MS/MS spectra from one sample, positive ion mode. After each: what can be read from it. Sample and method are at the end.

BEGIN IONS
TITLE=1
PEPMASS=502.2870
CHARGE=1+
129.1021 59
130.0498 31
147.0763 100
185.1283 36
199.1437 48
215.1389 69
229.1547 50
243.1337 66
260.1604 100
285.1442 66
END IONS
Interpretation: Ion formula C22H40N5O8+; adduct and structure open. It comes off at 112 s.
Fragment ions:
- m/z 129.1021 C6H13N2O+
- m/z 130.0498 C5H8NO3+
- m/z 147.0763 C5H11N2O3+
- m/z 185.1283 C9H17N2O2+
- m/z 199.1437 C10H19N2O2+
- m/z 215.1389 C10H19N2O3+
- m/z 229.1547 C11H21N2O3+
- m/z 243.1337 C11H19N2O4+
- m/z 260.1604 C11H22N3O4+
- m/z 285.1442 C13H21N2O5+

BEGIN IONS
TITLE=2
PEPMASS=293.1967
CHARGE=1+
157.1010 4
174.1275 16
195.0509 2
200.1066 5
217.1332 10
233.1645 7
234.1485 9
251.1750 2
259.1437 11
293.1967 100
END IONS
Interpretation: Best ion formula, uncertain: C15H25N4O2+. It comes off at 114 s.
Fragment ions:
- m/z 157.1010 C12H13+
- m/z 174.1275 C12H16N+
- m/z 200.1066 C13H14NO+
- m/z 217.1332 C13H17N2O+
- m/z 233.1645 C14H21N2O+
- m/z 234.1485 C14H20NO2+
- m/z 251.1750 C14H23N2O2+
- m/z 293.1967 precursor

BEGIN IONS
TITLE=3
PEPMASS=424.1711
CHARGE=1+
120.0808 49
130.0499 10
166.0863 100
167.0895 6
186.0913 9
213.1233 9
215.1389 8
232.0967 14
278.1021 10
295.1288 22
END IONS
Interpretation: Likely formula C19H25N3O8 ([M+H]+, ion C19H26N3O8+). Class: Carboxylic acids and derivatives. It comes off at 117 s.
Fragment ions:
- m/z 120.0808 C8H10N+
- m/z 130.0499 C5H8NO3+
- m/z 166.0863 C9H12NO2+
- m/z 186.0913 C12H12NO+
- m/z 213.1233 C10H17N2O3+
- m/z 215.1389 C10H19N2O3+
- m/z 232.0967 C13H14NO3+
- m/z 278.1021 C14H16NO5+
- m/z 295.1288 C14H19N2O5+
Ranked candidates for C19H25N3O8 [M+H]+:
- NC(CCC(=O)NC(CCC(=O)NC(Cc1ccccc1)C(=O)O)C(=O)O)C(=O)O (in silico), p=16%
- NC(CCC(=O)NC(CCC(=O)O)C(=O)NC(Cc1ccccc1)C(=O)O)C(=O)O (in silico), p=3%
- something else, p=81%

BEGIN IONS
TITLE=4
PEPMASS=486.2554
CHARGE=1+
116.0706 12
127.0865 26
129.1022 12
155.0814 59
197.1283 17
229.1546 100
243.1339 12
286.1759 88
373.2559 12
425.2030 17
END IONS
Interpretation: Likely formula C21H35N5O8 ([M+H]+, ion C21H36N5O8+). Class: Polypeptides. It comes off at 119 s.
Fragment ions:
- m/z 116.0706 C5H10NO2+
- m/z 127.0865 C6H11N2O+
- m/z 129.1022 C6H13N2O+
- m/z 155.0814 C7H11N2O2+
- m/z 197.1283 C10H17N2O2+
- m/z 229.1546 C11H21N2O3+
- m/z 243.1339 C11H19N2O4+
- m/z 286.1759 C13H24N3O4+
- m/z 425.2030 C19H29N4O7+

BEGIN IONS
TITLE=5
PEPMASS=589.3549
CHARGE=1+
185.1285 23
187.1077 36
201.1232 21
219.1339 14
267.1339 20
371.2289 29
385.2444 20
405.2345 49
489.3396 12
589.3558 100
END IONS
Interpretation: Likely formula C26H48N6O9 ([M+H]+, ion C26H49N6O9+). Class: Fatty Acyls. It comes off at 120 s.
Fragment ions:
- m/z 185.1285 C9H17N2O2+
- m/z 187.1077 C8H15N2O3+
- m/z 201.1232 C9H17N2O3+
- m/z 219.1339 C9H19N2O4+
- m/z 267.1339 C13H19N2O4+
- m/z 371.2289 C17H31N4O5+
- m/z 385.2444 C18H33N4O5+
- m/z 405.2345 C17H33N4O7+
- m/z 489.3396 C22H45N6O6+
- m/z 589.3558 precursor

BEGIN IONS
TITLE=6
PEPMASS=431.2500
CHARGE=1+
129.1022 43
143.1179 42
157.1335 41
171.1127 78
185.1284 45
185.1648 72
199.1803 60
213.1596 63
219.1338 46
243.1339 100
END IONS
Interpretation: Likely formula C19H34N4O7 ([M+H]+, ion C19H35N4O7+). It comes off at 122 s.
Fragment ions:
- m/z 129.1022 C6H13N2O+
- m/z 143.1179 C7H15N2O+
- m/z 157.1335 C8H17N2O+
- m/z 171.1127 C8H15N2O2+
- m/z 185.1284 C9H17N2O2+
- m/z 185.1648 C10H21N2O+
- m/z 199.1803 C11H23N2O+
- m/z 213.1596 C11H21N2O2+
- m/z 219.1338 C9H19N2O4+
- m/z 243.1339 C11H19N2O4+

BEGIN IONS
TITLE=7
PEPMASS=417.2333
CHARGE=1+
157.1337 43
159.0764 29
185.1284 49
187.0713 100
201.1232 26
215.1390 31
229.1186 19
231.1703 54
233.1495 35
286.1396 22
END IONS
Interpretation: Likely formula C18H32N4O7 ([M+H]+, ion C18H33N4O7+). It comes off at 123 s.
Fragment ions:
- m/z 157.1337 C8H17N2O+
- m/z 159.0764 C6H11N2O3+
- m/z 185.1284 C9H17N2O2+
- m/z 187.0713 C7H11N2O4+
- m/z 201.1232 C9H17N2O3+
- m/z 215.1390 C10H19N2O3+
- m/z 229.1186 C10H17N2O4+
- m/z 231.1703 C11H23N2O3+
- m/z 233.1495 C10H21N2O4+
- m/z 286.1396 C12H20N3O5+

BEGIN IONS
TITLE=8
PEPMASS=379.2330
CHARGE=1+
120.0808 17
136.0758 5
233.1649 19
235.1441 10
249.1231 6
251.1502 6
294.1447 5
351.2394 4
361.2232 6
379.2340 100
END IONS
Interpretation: Ion formula C19H31N4O4+; adduct and structure open. It comes off at 123 s.
Fragment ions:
- m/z 120.0808 C8H10N+
- m/z 136.0758 C8H10NO+
- m/z 233.1649 C14H21N2O+
- m/z 235.1441 C13H19N2O2+
- m/z 249.1231 C13H17N2O3+
- m/z 251.1502 C12H19N4O2+
- m/z 294.1447 C14H20N3O4+
- m/z 351.2394 C18H31N4O3+
- m/z 361.2232 C19H29N4O3+
- m/z 379.2340 precursor

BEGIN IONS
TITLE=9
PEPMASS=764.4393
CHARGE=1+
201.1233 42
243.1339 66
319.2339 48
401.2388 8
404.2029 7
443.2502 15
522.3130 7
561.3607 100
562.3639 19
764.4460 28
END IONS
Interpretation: Likely formula C33H61N7O13 ([M+H]+, ion C33H62N7O13+). It comes off at 124 s.
Fragment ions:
- m/z 201.1233 C9H17N2O3+
- m/z 243.1339 C11H19N2O4+
- m/z 319.2339 C14H31N4O4+
- m/z 443.2502 C20H35N4O7+
- m/z 522.3130 C22H44N5O9+
- m/z 561.3607 C25H49N6O8+
- m/z 764.4460 precursor

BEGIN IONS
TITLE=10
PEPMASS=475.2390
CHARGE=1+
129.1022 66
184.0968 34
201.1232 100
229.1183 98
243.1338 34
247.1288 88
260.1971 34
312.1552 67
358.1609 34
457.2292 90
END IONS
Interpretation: Likely formula C20H34N4O9 ([M+H]+, ion C20H35N4O9+). It comes off at 134 s.
Fragment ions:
- m/z 129.1022 C6H13N2O+
- m/z 184.0968 C9H14NO3+
- m/z 201.1232 C9H17N2O3+
- m/z 229.1183 C10H17N2O4+
- m/z 243.1338 C11H19N2O4+
- m/z 247.1288 C10H19N2O5+
- m/z 260.1971 C12H26N3O3+
- m/z 312.1552 C14H22N3O5+
- m/z 358.1609 C15H24N3O7+
- m/z 457.2292 C20H33N4O8+

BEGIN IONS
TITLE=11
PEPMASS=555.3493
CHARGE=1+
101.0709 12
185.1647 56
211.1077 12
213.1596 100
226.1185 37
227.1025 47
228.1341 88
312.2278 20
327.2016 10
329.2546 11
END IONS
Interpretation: Likely formula C26H46N6O7 ([M+H]+, ion C26H47N6O7+). It comes off at 137 s.
Fragment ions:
- m/z 101.0709 C4H9N2O+
- m/z 185.1647 C10H21N2O+
- m/z 211.1077 C10H15N2O3+
- m/z 213.1596 C11H21N2O2+
- m/z 226.1185 C10H16N3O3+
- m/z 227.1025 C10H15N2O4+
- m/z 228.1341 C10H18N3O3+
- m/z 312.2278 C16H30N3O3+
- m/z 327.2016 C15H27N4O4+
- m/z 329.2546 C16H33N4O3+

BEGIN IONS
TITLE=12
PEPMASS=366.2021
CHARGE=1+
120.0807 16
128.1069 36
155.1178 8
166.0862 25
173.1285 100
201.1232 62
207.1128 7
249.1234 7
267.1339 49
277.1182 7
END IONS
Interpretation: Likely formula C18H27N3O5 ([M+H]+, ion C18H28N3O5+). Class: Polypeptides. It comes off at 140 s.
Fragment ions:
- m/z 120.0807 C8H10N+
- m/z 128.1069 C7H14NO+
- m/z 155.1178 C8H15N2O+
- m/z 166.0862 C9H12NO2+
- m/z 173.1285 C8H17N2O2+
- m/z 201.1232 C9H17N2O3+
- m/z 207.1128 C11H15N2O2+
- m/z 249.1234 C13H17N2O3+
- m/z 267.1339 C13H19N2O4+
- m/z 277.1182 C14H17N2O4+
Ranked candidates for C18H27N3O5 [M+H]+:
- Val-Thr-Phe, CC(C)C(N)C(=O)NC(C(=O)NC(Cc1ccccc1)C(=O)O)C(C)O, p=44%
- something else, p=56%

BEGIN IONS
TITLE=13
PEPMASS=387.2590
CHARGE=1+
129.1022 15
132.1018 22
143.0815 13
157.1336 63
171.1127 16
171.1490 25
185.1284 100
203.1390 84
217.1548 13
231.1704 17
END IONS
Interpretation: Likely formula C18H34N4O5 ([M+H]+, ion C18H35N4O5+). It comes off at 142 s.
Fragment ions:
- m/z 129.1022 C6H13N2O+
- m/z 132.1018 C6H14NO2+
- m/z 143.0815 C6H11N2O2+
- m/z 157.1336 C8H17N2O+
- m/z 171.1127 C8H15N2O2+
- m/z 171.1490 C9H19N2O+
- m/z 185.1284 C9H17N2O2+
- m/z 203.1390 C9H19N2O3+
- m/z 217.1548 C10H21N2O3+
- m/z 231.1704 C11H23N2O3+

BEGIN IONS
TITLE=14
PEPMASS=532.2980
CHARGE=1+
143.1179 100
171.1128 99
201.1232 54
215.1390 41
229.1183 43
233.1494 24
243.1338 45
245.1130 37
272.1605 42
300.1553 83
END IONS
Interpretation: Likely formula C23H41N5O9 ([M+H]+, ion C23H42N5O9+). It comes off at 143 s.
Fragment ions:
- m/z 143.1179 C7H15N2O+
- m/z 171.1128 C8H15N2O2+
- m/z 201.1232 C9H17N2O3+
- m/z 215.1390 C10H19N2O3+
- m/z 229.1183 C10H17N2O4+
- m/z 233.1494 C10H21N2O4+
- m/z 243.1338 C11H19N2O4+
- m/z 245.1130 C10H17N2O5+
- m/z 272.1605 C12H22N3O4+
- m/z 300.1553 C13H22N3O5+

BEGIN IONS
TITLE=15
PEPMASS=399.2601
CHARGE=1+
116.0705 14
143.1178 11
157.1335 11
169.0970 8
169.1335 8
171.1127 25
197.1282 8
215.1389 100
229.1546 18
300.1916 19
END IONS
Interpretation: Likely formula C19H34N4O5 ([M+H]+, ion C19H35N4O5+). It comes off at 145 s.
Fragment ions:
- m/z 116.0705 C5H10NO2+
- m/z 143.1178 C7H15N2O+
- m/z 157.1335 C8H17N2O+
- m/z 169.0970 C8H13N2O2+
- m/z 169.1335 C9H17N2O+
- m/z 171.1127 C8H15N2O2+
- m/z 197.1282 C10H17N2O2+
- m/z 215.1389 C10H19N2O3+
- m/z 229.1546 C11H21N2O3+
- m/z 300.1916 C14H26N3O4+

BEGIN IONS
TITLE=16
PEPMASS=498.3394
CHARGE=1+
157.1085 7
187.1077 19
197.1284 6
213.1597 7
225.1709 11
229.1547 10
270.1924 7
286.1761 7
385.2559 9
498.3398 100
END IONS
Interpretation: Likely formula C23H43N7O5 ([M+H]+, ion C23H44N7O5+). It comes off at 146 s.
Fragment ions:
- m/z 157.1085 C6H13N4O+
- m/z 187.1077 C8H15N2O3+
- m/z 197.1284 C10H17N2O2+
- m/z 213.1597 C11H21N2O2+
- m/z 225.1709 C11H21N4O+
- m/z 229.1547 C11H21N2O3+
- m/z 270.1924 C12H24N5O2+
- m/z 286.1761 C13H24N3O4+
- m/z 385.2559 C17H33N6O4+
- m/z 498.3398 precursor

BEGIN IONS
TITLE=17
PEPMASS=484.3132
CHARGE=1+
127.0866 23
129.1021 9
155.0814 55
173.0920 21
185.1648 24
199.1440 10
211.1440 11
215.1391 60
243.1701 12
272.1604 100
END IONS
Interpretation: Likely formula C23H41N5O6 ([M+H]+, ion C23H42N5O6+). Class: Polypeptides. It comes off at 146 s.
Fragment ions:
- m/z 127.0866 C6H11N2O+
- m/z 129.1021 C6H13N2O+
- m/z 155.0814 C7H11N2O2+
- m/z 173.0920 C7H13N2O3+
- m/z 185.1648 C10H21N2O+
- m/z 199.1440 C10H19N2O2+
- m/z 211.1440 C11H19N2O2+
- m/z 215.1391 C10H19N2O3+
- m/z 243.1701 C12H23N2O3+
- m/z 272.1604 C12H22N3O4+
Ranked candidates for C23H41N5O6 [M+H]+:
- CC(C)CC(NC(=O)C(N)C(C)C)C(=O)NCC(=O)N1CCCC1C(=O)NC(C(=O)O)C(C)C, p=21%
- CCC(C)C(NC(=O)C(N)C(C)C)C(=O)NCC(=O)N1CCCC1C(=O)NC(C(=O)O)C(C)C (in silico), p=6%
- CCC(C)C(N)C(=O)NC(C(=O)NCC(=O)N1CCCC1C(=O)NC(C(=O)O)C(C)C)C(C)C (in silico), p=3%
- something else, p=70%

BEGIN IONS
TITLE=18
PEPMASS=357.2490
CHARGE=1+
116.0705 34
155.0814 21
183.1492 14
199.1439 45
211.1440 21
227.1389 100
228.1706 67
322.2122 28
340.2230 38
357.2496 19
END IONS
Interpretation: Ion formula C17H33N4O4+; adduct and structure open. Class: Carboxylic acids and derivatives. It comes off at 154 s.
Fragment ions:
- m/z 116.0705 C5H10NO2+
- m/z 155.0814 C7H11N2O2+
- m/z 183.1492 C10H19N2O+
- m/z 199.1439 C10H19N2O2+
- m/z 211.1440 C11H19N2O2+
- m/z 227.1389 C11H19N2O3+
- m/z 228.1706 C11H22N3O2+
- m/z 322.2122 C17H28N3O3+
- m/z 340.2230 C17H30N3O4+
- m/z 357.2496 precursor

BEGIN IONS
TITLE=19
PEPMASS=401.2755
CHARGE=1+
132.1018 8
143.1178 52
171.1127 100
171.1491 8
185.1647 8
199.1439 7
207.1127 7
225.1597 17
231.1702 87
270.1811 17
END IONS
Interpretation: Likely formula C19H36N4O5 ([M+H]+, ion C19H37N4O5+). It comes off at 154 s.
Fragment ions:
- m/z 132.1018 C6H14NO2+
- m/z 143.1178 C7H15N2O+
- m/z 171.1127 C8H15N2O2+
- m/z 171.1491 C9H19N2O+
- m/z 185.1647 C10H21N2O+
- m/z 199.1439 C10H19N2O2+
- m/z 207.1127 C11H15N2O2+
- m/z 225.1597 C12H21N2O2+
- m/z 231.1702 C11H23N2O3+
- m/z 270.1811 C13H24N3O3+

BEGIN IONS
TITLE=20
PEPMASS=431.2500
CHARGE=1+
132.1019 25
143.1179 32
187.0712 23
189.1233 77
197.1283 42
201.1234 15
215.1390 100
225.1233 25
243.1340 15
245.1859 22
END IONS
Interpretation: Likely formula C19H34N4O7 ([M+H]+, ion C19H35N4O7+). It comes off at 159 s.
Fragment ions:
- m/z 132.1019 C6H14NO2+
- m/z 143.1179 C7H15N2O+
- m/z 187.0712 C7H11N2O4+
- m/z 189.1233 C8H17N2O3+
- m/z 197.1283 C10H17N2O2+
- m/z 201.1234 C9H17N2O3+
- m/z 215.1390 C10H19N2O3+
- m/z 225.1233 C11H17N2O3+
- m/z 243.1340 C11H19N2O4+
- m/z 245.1859 C12H25N2O3+

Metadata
Mass spectrometer: Q Exactive
Run type: pooled QC
Method: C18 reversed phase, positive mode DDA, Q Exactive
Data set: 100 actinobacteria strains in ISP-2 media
